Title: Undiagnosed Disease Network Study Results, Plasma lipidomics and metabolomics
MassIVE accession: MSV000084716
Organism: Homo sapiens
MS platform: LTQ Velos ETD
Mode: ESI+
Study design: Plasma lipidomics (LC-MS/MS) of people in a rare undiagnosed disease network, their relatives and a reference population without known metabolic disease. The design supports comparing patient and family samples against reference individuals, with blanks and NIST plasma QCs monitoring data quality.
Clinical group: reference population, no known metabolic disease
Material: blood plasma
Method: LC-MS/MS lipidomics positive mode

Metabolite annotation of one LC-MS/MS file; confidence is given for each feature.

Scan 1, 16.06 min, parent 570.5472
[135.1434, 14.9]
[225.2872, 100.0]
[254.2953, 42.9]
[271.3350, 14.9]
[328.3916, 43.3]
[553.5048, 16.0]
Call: Not annotated.

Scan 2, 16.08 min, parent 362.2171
[91.0550, 13.7] <C7H7+>
[97.0647, 89.6] <C6H9O+>
[99.0439, 100.0] <C5H7O2+>
[101.0598, 63.7] <C5H9O2+>
[109.1014, 26.1] <C8H13+>
[111.0807, 36.2] <C7H11O+>
[113.0595, 49.8] <C6H9O2+>
[115.0754, 27.5] <C6H11O2+>
[123.0802, 35.0] <C8H11O+>
[132.1383, 51.6]
[135.1171, 14.4] <C10H15+>
[141.0914, 21.7] <C8H13O2+>
[157.0863, 21.3] <C8H13O3+>
[228.9883, 12.0]
[243.1594, 52.5] <C13H23O4+ loss of C4H9NO3>
[320.8434, 19.3]
[329.7009, 12.6]
[344.2144, 16.1]
Call: Ion formula C17H32NO7+; adduct and structure open. Confidence 0.97.

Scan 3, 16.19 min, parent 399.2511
[98.9841, 9.5] <H4O4P+>
[101.0960, 13.3] <C6H13O+>
[111.0439, 2.5]
[123.0419, 2.2]
[125.0000, 5.9] <C2H6O4P+>
[129.0549, 1.9]
[143.0106, 19.5] <C2H8O5P+>
[181.0838, 2.0]
[183.0629, 1.8]
[199.0733, 100.0] <C6H16O5P+>
[225.0892, 1.3] <C8H18O5P+ loss of C10H22O2>
[243.0995, 4.3] <C8H20O6P+ loss of C10H20O>
[267.1208, 3.3]
[296.2955, 3.1]
[299.1623, 21.5] <C12H28O6P+ loss of C6H12O>
[311.1479, 1.4]
[353.3190, 1.2]
[381.3163, 3.7]
Call: Formula C18H39O7P, ion [M+H]+. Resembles Tri(butoxyethyl)phosphate (O(CCCC)CCOP(=O)(OCCOCCCC)OCCOCCCC) but not peak for peak; possibly an isomer.

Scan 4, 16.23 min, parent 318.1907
[95.0856, 4.7] <C7H11+>
[97.0647, 50.0] <C6H9O+>
[99.0440, 100.0] <C5H7O2+>
[101.0596, 15.1] <C5H9O2+>
[109.0648, 6.7] <C7H9O+>
[109.1012, 5.2] <C8H13+>
[111.0439, 5.2] <C6H7O2+>
[113.0599, 12.8] <C6H9O2+>
[115.0754, 41.8] <C6H11O2+>
[123.0806, 5.8] <C8H11O+ loss of C7H17NO5>
[125.0597, 6.0] <C7H9O2+ loss of C8H19NO4>
[127.0753, 5.7] <C7H11O2+ loss of C8H17NO4>
[141.0909, 8.1] <C8H13O2+ loss of C7H15NO4>
[157.0861, 58.3] <C8H13O3+ loss of C7H15NO3>
[165.0914, 5.5] <C10H13O2+ loss of C5H15NO4>
[169.0861, 6.1] <C9H13O3+ loss of C6H15NO3>
[301.1661, 6.5] <C15H25O6+ loss of NH3>
[318.1911, 29.5] <C15H28NO6+ precursor>
Call: Ion formula C15H28NO6+; adduct and structure open. Confidence 0.99.

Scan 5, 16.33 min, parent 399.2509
[98.9841, 9.5] <H4O4P+>
[101.0596, 1.0]
[101.0961, 13.0] <C6H13O+>
[111.0445, 1.5]
[123.0419, 1.6]
[125.0000, 5.4] <C2H6O4P+>
[129.0548, 1.5]
[143.0107, 20.7] <C2H8O5P+>
[183.0634, 1.3]
[195.0997, 1.3]
[199.0734, 100.0] <C6H16O5P+>
[225.0891, 2.1] <C8H18O5P+ loss of C10H22O2>
[243.0994, 4.4] <C8H20O6P+ loss of C10H20O>
[267.1202, 1.9]
[296.2954, 5.5]
[299.1624, 20.5] <C12H28O6P+ loss of C6H12O>
[310.3103, 1.1]
[381.3156, 3.7]
Call: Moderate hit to Tri(butoxyethyl)phosphate, CCCCOCCOP(=O)(OCCOCCCC)OCCOCCCC; C18H39O7P as [M+H]+. The formula is firmer than the structure.

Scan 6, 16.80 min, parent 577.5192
[93.0698, 7.1] <C7H9+>
[95.0854, 49.8] <C7H11+>
[97.1011, 21.9] <C7H13+>
[107.0856, 7.1] <C8H11+>
[109.1013, 34.0] <C8H13+>
[111.1169, 12.2] <C8H15+>
[121.1014, 22.1] <C9H13+>
[123.1170, 19.7] <C9H15+>
[135.1171, 23.9] <C10H15+>
[137.1328, 8.9] <C10H17+>
[149.1328, 11.7] <C11H17+>
[151.1484, 5.3] <C11H19+>
[165.1641, 4.7] <C12H21+>
[237.2222, 4.1] <C16H29O+>
[239.2375, 11.3] <C16H31O+>
[247.2425, 8.5] <C18H31+>
[265.2530, 17.5] <C18H33O+>
[577.5198, 100.0] <C37H69O4+ precursor>
Call: Ion formula C37H69O4+; adduct and structure open. Confidence 1.00.

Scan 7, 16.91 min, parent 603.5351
[93.0698, 7.8] <C7H9+>
[95.0855, 33.7] <C7H11+>
[97.1011, 17.5] <C7H13+>
[107.0856, 8.1] <C8H11+>
[109.1013, 23.6] <C8H13+>
[111.1169, 11.5] <C8H15+>
[121.1014, 26.7] <C9H13+>
[123.1170, 10.2] <C9H15+>
[135.1171, 29.1] <C10H15+>
[137.1329, 4.2] <C10H17+>
[149.1328, 14.6] <C11H17+>
[151.1484, 6.2] <C11H19+>
[153.1277, 5.3] <C10H17O+>
[163.1485, 5.6] <C12H19+>
[165.1642, 5.0] <C12H21+>
[247.2426, 15.1] <C18H31+>
[265.2531, 34.7] <C18H33O+>
[603.5356, 100.0] <C39H71O4+ precursor>
Call: Ion C39H71O4+, likely [M+H-H2O]+ of C39H72O5; structure open. Class: Glycerolipids. Confidence 0.96.

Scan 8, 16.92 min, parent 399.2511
[98.9841, 9.6] <H4O4P+>
[101.0960, 13.1] <C6H13O+>
[111.0440, 2.2]
[123.0416, 2.6]
[125.0000, 5.0] <C2H6O4P+>
[129.0546, 1.9]
[137.0574, 1.0]
[143.0106, 19.1] <C2H8O5P+>
[181.0842, 1.6]
[183.0632, 1.6]
[195.0987, 1.1]
[199.0732, 100.0] <C6H16O5P+>
[225.0897, 1.6] <C8H18O5P+ loss of C10H22O2>
[243.0998, 4.3] <C8H20O6P+ loss of C10H20O>
[267.1207, 3.3]
[296.2951, 3.5]
[299.1622, 20.9] <C12H28O6P+ loss of C6H12O>
[381.3169, 3.8]
Call: Level 3: C18H39O7P | [M+H]+ | Tri(butoxyethyl)phosphate or isomer | CCCCOCCOP(=O)(OCCOCCCC)OCCOCCCC. (Organic phosphoric acids and derivatives)

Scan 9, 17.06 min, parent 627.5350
[91.0540, 20.3] <C7H7+>
[93.0697, 10.8] <C7H9+>
[95.0853, 30.8] <C7H11+>
[97.1010, 10.1] <C7H13+>
[105.0698, 15.1] <C8H9+>
[107.0854, 7.3] <C8H11+>
[109.1012, 18.6] <C8H13+>
[117.0699, 7.4] <C9H9+>
[119.0856, 23.3] <C9H11+>
[121.1013, 9.7] <C9H13+>
[123.1169, 9.6] <C9H15+>
[131.0856, 10.2] <C10H11+>
[133.1013, 18.9] <C10H13+>
[147.1171, 9.4] <C11H15+>
[203.1798, 22.6] <C15H23+>
[341.3056, 100.0] <C21H41O3+>
[395.3161, 9.0] <C24H43O4+>
[627.5352, 39.8] <C41H71O4+ precursor>
Call: Ion formula C41H71O4+; adduct and structure open. Class: Glycerolipids. Confidence 0.96.

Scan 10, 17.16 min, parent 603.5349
[93.0698, 7.1] <C7H9+>
[95.0854, 41.0] <C7H11+>
[97.1011, 12.9] <C7H13+>
[107.0855, 6.2] <C8H11+>
[109.1012, 29.0] <C8H13+>
[111.1169, 6.8] <C8H15+>
[121.1013, 9.2] <C9H13+>
[123.1170, 20.4] <C9H15+>
[133.1014, 7.3] <C10H13+>
[135.1171, 7.7] <C10H15+>
[137.1328, 10.6] <C10H17+>
[147.1172, 5.1] <C11H15+>
[149.1328, 5.3] <C11H17+>
[161.1327, 6.1] <C12H17+>
[175.1484, 5.8] <C13H19+>
[263.2375, 16.0] <C18H31O+>
[267.2687, 7.4] <C18H35O+>
[603.5355, 100.0] <C39H71O4+ precursor>
Call: Ion C39H71O4+, likely [M+H-H2O]+ of C39H72O5; structure open. Class: Glycerolipids. Confidence 0.92.

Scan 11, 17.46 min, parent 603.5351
[93.0698, 7.0] <C7H9+>
[95.0854, 41.3] <C7H11+>
[97.1011, 10.7] <C7H13+>
[107.0855, 6.5] <C8H11+>
[109.1012, 27.0] <C8H13+>
[111.1169, 6.2] <C8H15+>
[121.1015, 9.5] <C9H13+>
[123.1170, 20.5] <C9H15+>
[133.1013, 6.0] <C10H13+>
[135.1171, 8.4] <C10H15+>
[137.1328, 10.1] <C10H17+>
[147.1170, 5.0] <C11H15+>
[149.1327, 5.7] <C11H17+>
[161.1328, 5.2] <C12H17+>
[175.1484, 5.0] <C13H19+>
[263.2375, 14.9] <C18H31O+>
[267.2686, 7.0] <C18H35O+>
[603.5357, 100.0] <C39H71O4+ precursor>
Call: Ion C39H71O4+, likely [M+H-H2O]+ of C39H72O5; structure open. Confidence 0.92.

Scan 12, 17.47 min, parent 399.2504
[98.9841, 9.9] <H4O4P+>
[101.0599, 1.9]
[101.0960, 13.6] <C6H13O+>
[111.0443, 2.6]
[123.0419, 2.0]
[125.0000, 5.6] <C2H6O4P+>
[137.0576, 1.3]
[143.0107, 21.9] <C2H8O5P+>
[181.0835, 1.9]
[199.0733, 100.0] <C6H16O5P+>
[209.0795, 1.3]
[225.0882, 1.8] <C8H18O5P+ loss of C10H22O2>
[243.0999, 4.3] <C8H20O6P+ loss of C10H20O>
[267.1211, 2.9]
[296.2959, 2.9]
[299.1625, 22.7] <C12H28O6P+ loss of C6H12O>
[309.2793, 1.5]
[381.3157, 3.1]
Call: Formula C18H39O7P, ion [M+H]+. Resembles Tri(butoxyethyl)phosphate (CCCCOCCOP(=O)(OCCOCCCC)OCCOCCCC) but not peak for peak; possibly an isomer.

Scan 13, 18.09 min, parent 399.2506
[98.9842, 9.4] <H4O4P+>
[101.0961, 13.3] <C6H13O+>
[111.0440, 2.3]
[123.0419, 2.7]
[125.0000, 5.1] <C2H6O4P+>
[129.0553, 1.7]
[143.0106, 19.6] <C2H8O5P+>
[181.0839, 1.3]
[183.0634, 1.9]
[199.0733, 100.0] <C6H16O5P+>
[209.0785, 1.4]
[225.0888, 2.1] <C8H18O5P+ loss of C10H22O2>
[243.0996, 4.5] <C8H20O6P+ loss of C10H20O>
[267.1208, 3.5]
[296.2959, 2.0]
[299.1625, 20.7] <C12H28O6P+ loss of C6H12O>
[353.3204, 1.3]
[381.3166, 3.9]
Call: Level 3: C18H39O7P | [M+H]+ | Tri(butoxyethyl)phosphate or isomer | CCCCOCCOP(=O)(OCCOCCCC)OCCOCCCC. Class: Organic acids and derivatives > Organic phosphoric acids and derivatives.

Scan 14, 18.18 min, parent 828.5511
[146.9821, 38.6] <C2H5NaO4P+>
[441.2386, 2.2]
[513.2390, 4.5] <C27H39NaO6P+>
[623.5049, 20.1] <C41H67O4+>
[645.4863, 100.0]
[646.4935, 2.3]
[769.4799, 11.9] <C43H71NaO8P+ loss of C3H9N>
[828.5534, 1.8] <C46H80NNaO8P+ precursor>
Call: Ion C46H80NNaO8P+, likely [M+Na]+ of C46H80NO8P; structure open. Class: Glycerophospholipids. Confidence 0.98.

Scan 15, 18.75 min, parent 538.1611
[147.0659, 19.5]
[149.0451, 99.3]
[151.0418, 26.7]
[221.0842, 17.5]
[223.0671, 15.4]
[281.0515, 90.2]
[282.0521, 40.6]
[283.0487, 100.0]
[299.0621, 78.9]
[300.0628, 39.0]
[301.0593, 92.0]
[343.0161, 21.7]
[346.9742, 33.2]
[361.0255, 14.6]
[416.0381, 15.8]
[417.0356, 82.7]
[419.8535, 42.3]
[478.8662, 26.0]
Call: Not annotated.

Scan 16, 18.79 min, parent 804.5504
[146.9820, 39.5] <C2H5NaO4P+>
[184.0737, 2.4]
[203.1796, 1.3]
[313.2744, 7.9] <C19H37O3+>
[441.2382, 1.5]
[489.2384, 4.7] <C25H39NaO6P+>
[599.5047, 16.0] <C39H67O4+>
[621.4865, 100.0]
[745.4795, 18.2] <C41H71NaO8P+ loss of C3H9N>
[804.5529, 4.6] <C44H80NNaO8P+ precursor>
Call: Ion C44H80NNaO8P+, likely [M+Na]+ of C44H80NO8P; structure open. Class: Glycerophospholipids. Confidence 0.95.

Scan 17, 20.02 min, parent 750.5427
[91.0541, 7.4] <C7H7+>
[93.0698, 7.4] <C7H9+>
[95.0852, 7.7] <C7H11+>
[105.0699, 7.3] <C8H9+>
[107.0856, 6.1] <C8H11+>
[109.1012, 5.2] <C8H13+>
[119.0856, 10.4] <C9H11+>
[121.1014, 6.3] <C9H13+>
[131.0858, 9.0] <C10H11+>
[133.1015, 6.9] <C10H13+>
[145.1016, 6.2] <C11H13+>
[184.0737, 26.7] <C5H15NO4P+>
[354.2794, 34.2] <C24H36NO+>
[361.2746, 15.3] <C23H37O3+>
[369.2788, 5.1] <C25H37O2+>
[387.2902, 5.2] <C25H39O3+>
[390.2764, 7.1] <C20H41NO4P+>
[609.5252, 100.0] <C41H69O3+ loss of C2H8NO4P>
Call: Ion formula C43H77NO7P+; adduct and structure open. Class: Glycerophospholipids. Confidence 0.99.

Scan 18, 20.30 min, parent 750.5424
[91.0541, 21.2] <C7H7+>
[93.0698, 17.9] <C7H9+>
[95.0854, 20.2] <C7H11+>
[105.0699, 16.7] <C8H9+>
[107.0856, 14.8] <C8H11+>
[117.0700, 11.2] <C9H9+>
[119.0856, 25.5] <C9H11+>
[121.1013, 17.0] <C9H13+>
[129.0549, 17.5] <C6H9O3+>
[131.0858, 14.3] <C10H11+>
[133.1014, 20.6] <C10H13+>
[147.1172, 11.5] <C11H15+>
[203.1798, 25.5] <C15H23+>
[292.3006, 35.0] <C20H38N+>
[361.2744, 100.0] <C23H37O3+>
[364.2616, 12.7] <C18H39NO4P+>
[387.2901, 63.0] <C25H39O3+>
[390.2774, 48.9] <C20H41NO4P+>
Call: Ion formula C43H77NO7P+; adduct and structure open. Class: Glycerophospholipids. Confidence 1.00.

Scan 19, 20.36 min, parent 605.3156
[147.1171, 4.7]
[159.0806, 10.8] <C11H11O+>
[193.0415, 8.5]
[213.1641, 11.4] <C16H21+>
[215.1433, 28.3] <C15H19O+>
[223.0522, 30.5] <C11H12O3P+>
[225.0679, 4.0]
[241.0628, 8.2]
[243.1746, 9.4] <C17H23O+>
[271.2060, 51.9] <C19H27O+>
[279.1149, 100.0] <C15H20O3P+>
[297.1255, 13.5]
[335.1777, 28.1] <C19H28O3P+>
[343.0865, 10.0]
[361.0967, 7.2]
[417.1593, 4.0]
[493.1909, 6.1]
[605.3170, 27.1] <C33H51O6P2+ precursor>
Call: Putatively Bis (2,4-di-tert-butylphenyl) pentaerythritol diphosphite (C33H50O6P2, [M+H]+): CC(C)(C)c1ccc(OP2OCC3(CO2)COP(Oc2ccc(C(C)(C)C)cc2C(C)(C)C)OC3)c(C(C)(C)C)c1

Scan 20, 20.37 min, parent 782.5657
[95.0854, 2.1]
[109.1010, 2.1]
[124.9996, 2.2]
[146.9820, 100.0] <C2H5NaO4P+>
[184.0736, 45.8]
[185.0771, 4.3]
[239.2373, 2.0]
[265.2527, 2.9]
[441.2386, 2.5]
[445.2710, 1.4]
[467.2534, 6.6] <C23H41NaO6P+>
[478.3349, 1.6]
[504.3505, 2.4]
[526.3324, 1.2]
[577.5197, 56.5]
[599.5018, 61.8]
[723.4946, 15.7] <C39H73NaO8P+ loss of C3H9N>
[782.5634, 4.2] <C42H82NNaO8P+ precursor>
Call: Lipid PC 34:1 (C42H82NO8P, [M+Na]+); chains and positions are not fixed. Confidence 0.97.

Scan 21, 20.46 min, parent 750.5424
[91.0541, 9.3] <C7H7+>
[93.0697, 6.9] <C7H9+>
[95.0854, 10.9] <C7H11+>
[105.0699, 7.8] <C8H9+>
[107.0851, 9.9] <C8H11+>
[117.0692, 5.5] <C9H9+>
[119.0853, 14.6] <C9H11+>
[121.1014, 9.6] <C9H13+>
[129.0546, 15.7] <C6H9O3+>
[131.0855, 7.6] <C10H11+>
[133.1016, 12.3] <C10H13+>
[147.1166, 10.5] <C11H15+>
[203.1798, 23.6] <C15H23+>
[269.2255, 6.0]
[292.3007, 28.9] <C20H38N+>
[361.2741, 100.0] <C23H37O3+>
[387.2897, 6.5] <C25H39O3+>
[390.2770, 40.3] <C20H41NO4P+>
Call: Ion formula C43H77NO7P+; adduct and structure open. Class: Glycerophospholipids. Confidence 1.00.

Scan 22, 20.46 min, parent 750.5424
[292.2824, 1.2]
[361.2755, 20.9] <C23H37O3+>
[364.2593, 3.0]
[387.2970, 1.6]
[390.2885, 100.0]
[609.5918, 1.5]
[732.5797, 18.1]
Call: Ion formula C43H77NO7P+; adduct and structure open. Confidence 0.97.

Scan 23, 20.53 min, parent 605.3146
[159.0807, 8.8] <C11H11O+>
[193.0416, 7.7]
[213.1641, 11.5] <C16H21+>
[215.1434, 26.6] <C15H19O+>
[223.0523, 24.3] <C11H12O3P+>
[225.0679, 4.2]
[241.0630, 7.5]
[243.1746, 10.1] <C17H23O+>
[271.2061, 58.3] <C19H27O+>
[279.1150, 100.0] <C15H20O3P+>
[297.1255, 13.2]
[335.1778, 42.3] <C19H28O3P+>
[343.0867, 8.9]
[361.0967, 6.5]
[399.1485, 3.7]
[493.1911, 7.4]
[549.2531, 4.2]
[605.3171, 50.8] <C33H51O6P2+ precursor>
Call: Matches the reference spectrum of Bis (2,4-di-tert-butylphenyl) pentaerythritol diphosphite. Formula C33H50O6P2, ion [M+H]+, structure CC(C)(C)c1ccc(OP2OCC3(CO2)COP(Oc2ccc(C(C)(C)C)cc2C(C)(C)C)OC3)c(C(C)(C)C)c1.

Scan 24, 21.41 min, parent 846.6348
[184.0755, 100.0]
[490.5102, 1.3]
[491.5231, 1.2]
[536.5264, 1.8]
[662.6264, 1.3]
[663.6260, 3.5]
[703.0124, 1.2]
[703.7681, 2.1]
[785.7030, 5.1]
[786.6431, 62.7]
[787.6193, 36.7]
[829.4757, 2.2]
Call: No annotation.

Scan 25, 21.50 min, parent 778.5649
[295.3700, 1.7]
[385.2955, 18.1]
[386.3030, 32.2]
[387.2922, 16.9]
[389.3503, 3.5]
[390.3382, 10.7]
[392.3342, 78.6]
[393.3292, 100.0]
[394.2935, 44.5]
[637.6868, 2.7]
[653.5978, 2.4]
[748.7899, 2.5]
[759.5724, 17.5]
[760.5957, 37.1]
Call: No annotation.

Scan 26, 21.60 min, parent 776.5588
[91.0541, 6.9] <C7H7+>
[93.0697, 7.0] <C7H9+>
[95.0854, 4.8] <C7H11+>
[105.0698, 5.4] <C8H9+>
[107.0855, 4.8] <C8H11+>
[109.1012, 2.4]
[117.0699, 3.7]
[119.0856, 6.4] <C9H11+>
[121.1013, 4.6] <C9H13+>
[131.0858, 6.3] <C10H11+>
[133.1013, 5.2] <C10H13+>
[145.1014, 4.9] <C11H13+>
[147.1172, 2.8]
[159.1170, 2.9]
[184.0737, 5.1] <C5H15NO4P+>
[294.3158, 14.6] <C20H40N+>
[385.2746, 100.0] <C25H37O3+>
[392.2930, 25.0] <C20H43NO4P+>
Call: Ion formula C45H79NO7P+; adduct and structure open. Class: Glycerophospholipids. Confidence 1.00.

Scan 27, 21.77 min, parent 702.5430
[95.0854, 3.0]
[97.1010, 2.0]
[109.1012, 2.1]
[111.1169, 1.1]
[121.1013, 2.4]
[123.1170, 1.2]
[135.1170, 2.7]
[149.1327, 1.8]
[247.2424, 1.9]
[265.2529, 3.3]
[266.2847, 7.0] <C18H36N+>
[292.3005, 1.1]
[311.2585, 1.9]
[313.2744, 20.5] <C19H37O3+>
[339.2896, 100.0] <C21H39O3+>
[364.2616, 15.0] <C18H39NO4P+>
[390.2771, 3.0]
Call: Ion C39H77NO7P+, likely [M+H]+ of C39H76NO7P; structure open. Class: Glycerophospholipids. Confidence 0.99.

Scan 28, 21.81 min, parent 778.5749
[91.0540, 20.3] <C7H7+>
[93.0697, 17.1] <C7H9+>
[95.0855, 18.6] <C7H11+>
[105.0698, 17.6] <C8H9+>
[107.0855, 15.4] <C8H11+>
[119.0856, 18.5] <C9H11+>
[121.1014, 13.7] <C9H13+>
[131.0856, 18.0] <C10H11+>
[133.1014, 17.4] <C10H13+>
[145.1014, 12.9] <C11H13+>
[147.1169, 11.5] <C11H15+>
[184.0736, 34.6] <C5H15NO4P+>
[354.2796, 48.6] <C24H36NO+>
[361.2743, 29.0] <C23H37O3+>
[389.3058, 63.6] <C25H41O3+>
[390.2779, 12.2]
[418.3090, 11.6] <C22H45NO4P+>
[637.5562, 100.0] <C43H73O3+ loss of C2H8NO4P>
Call: Ion formula C45H81NO7P+; adduct and structure open. Class: Glycerophospholipids. Confidence 1.00.

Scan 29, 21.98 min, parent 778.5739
[91.0541, 6.5] <C7H7+>
[93.0697, 5.7] <C7H9+>
[95.0854, 7.7] <C7H11+>
[105.0699, 5.1] <C8H9+>
[107.0855, 5.7] <C8H11+>
[119.0856, 7.1] <C9H11+>
[121.1013, 6.0] <C9H13+>
[131.0857, 5.3] <C10H11+>
[133.1013, 6.2] <C10H13+>
[135.1171, 3.8]
[145.1013, 3.8]
[203.1799, 3.7]
[294.3160, 11.1] <C20H40N+>
[320.3318, 3.9]
[361.2742, 18.6] <C23H37O3+>
[387.2899, 100.0] <C25H39O3+>
[392.2932, 19.6] <C20H43NO4P+>
[418.3088, 7.7] <C22H45NO4P+>
Call: Ion formula C45H81NO7P+; adduct and structure open. Class: Glycerophospholipids. Confidence 1.00.
